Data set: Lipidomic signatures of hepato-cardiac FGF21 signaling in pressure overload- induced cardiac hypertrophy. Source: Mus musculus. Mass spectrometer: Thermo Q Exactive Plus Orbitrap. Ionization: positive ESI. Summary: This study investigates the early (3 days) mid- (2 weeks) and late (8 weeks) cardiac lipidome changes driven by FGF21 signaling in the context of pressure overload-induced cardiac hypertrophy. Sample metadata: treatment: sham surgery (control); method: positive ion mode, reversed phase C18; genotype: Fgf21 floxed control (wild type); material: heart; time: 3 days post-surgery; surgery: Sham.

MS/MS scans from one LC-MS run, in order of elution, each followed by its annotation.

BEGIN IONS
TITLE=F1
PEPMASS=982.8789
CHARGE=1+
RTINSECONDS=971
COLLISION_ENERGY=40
69.071 47 C5H9+
74.097 999
75.100 30
79.055 33
81.070 68 C6H9+
88.113 108
91.055 46 C7H7+
93.070 44 C7H9+
95.086 42 C7H11+
339.288 30
END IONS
Composition C63H116NO6+; not identified further. Class: Glycerolipids. (p = 0.97)

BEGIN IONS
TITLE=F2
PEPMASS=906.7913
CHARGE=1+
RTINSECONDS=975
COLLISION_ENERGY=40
67.055 219 C5H7+
69.071 115 C5H9+
79.055 203 C6H7+
81.070 206 C6H9+
88.113 407 C5H14N+
91.055 244 C7H7+
93.070 170 C7H9+
95.086 159 C7H11+
623.502 164 C41H67O4+
649.518 999 C43H69O4+
END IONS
Composition C59H104NO5+; not identified further. This ion alone may not settle the call. (p = 0.98)

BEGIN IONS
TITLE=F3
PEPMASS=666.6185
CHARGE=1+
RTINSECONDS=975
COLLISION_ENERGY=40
67.055 119 C5H7+
81.070 244 C6H9+
95.086 241 C7H11+
105.070 117 C8H9+
109.102 186 C8H13+
119.086 112 C9H11+
135.117 154 C10H15+
147.117 273 C11H15+
161.132 213 C12H17+
369.351 999 C27H45+
END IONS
cholesteryl ester; CE 18:2; C45H76O2; [M+NH4]+. Double-bond position and branching are not determined.

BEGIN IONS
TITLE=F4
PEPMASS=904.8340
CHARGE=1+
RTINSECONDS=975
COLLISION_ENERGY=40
67.055 851 C5H7+
69.071 594 C5H9+
81.070 947 C6H9+
88.113 896
95.086 999 C7H11+
102.128 853
603.527 907 C38H69NO4+•
605.542 548 C38H71NO4+•
606.552 548
607.560 540
END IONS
Composition C57H110NO6+; not identified further. (p = 0.93)

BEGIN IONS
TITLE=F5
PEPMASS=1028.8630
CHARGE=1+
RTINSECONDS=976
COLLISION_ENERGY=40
79.055 558 C6H7+
81.070 639 C6H9+
91.055 788 C7H7+
93.070 468 C7H9+
95.086 507 C7H11+
105.070 365 C8H9+
117.070 266 C9H9+
131.085 322 C10H11+
603.534 547 C39H71O4+
683.597 999 C45H79O4+
END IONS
Composition C67H114NO6+; not identified further. Class: Glycerolipids. (p = 0.92)

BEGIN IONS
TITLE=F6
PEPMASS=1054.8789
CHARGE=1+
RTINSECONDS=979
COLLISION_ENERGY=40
79.055 504 C6H7+
81.070 590 C6H9+
91.055 999 C7H7+
93.070 427 C7H9+
95.086 395 C7H11+
105.070 438 C8H9+
119.086 323 C9H11+
131.085 335 C10H11+
707.596 331 C47H79O4+
709.611 959
END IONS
Formula only (level 4): ion C69H116NO6+; adduct uncertain.

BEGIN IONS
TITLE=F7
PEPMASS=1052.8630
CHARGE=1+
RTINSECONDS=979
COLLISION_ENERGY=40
79.055 294 C6H7+
91.055 393 C7H7+
93.070 142 C7H9+
95.086 188 C7H11+
105.070 255 C8H9+
117.070 151 C9H9+
119.086 129 C9H11+
129.070 148 C10H9+
131.086 154 C10H11+
707.597 999 C47H79O4+
END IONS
Composition C69H114NO6+; not identified further. Class: Glycerolipids. (p = 0.96)

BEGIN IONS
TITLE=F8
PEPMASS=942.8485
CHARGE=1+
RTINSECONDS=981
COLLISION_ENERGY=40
67.055 162 C5H7+
69.071 93 C5H9+
79.055 95 C6H7+
81.071 202 C6H9+
88.113 999
93.070 106 C7H9+
95.086 188 C7H11+
105.070 81 C8H9+
627.529 79
645.574 99
END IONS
Composition C60H112NO6+; not identified further. Class: Glycerolipids. (p = 0.93)
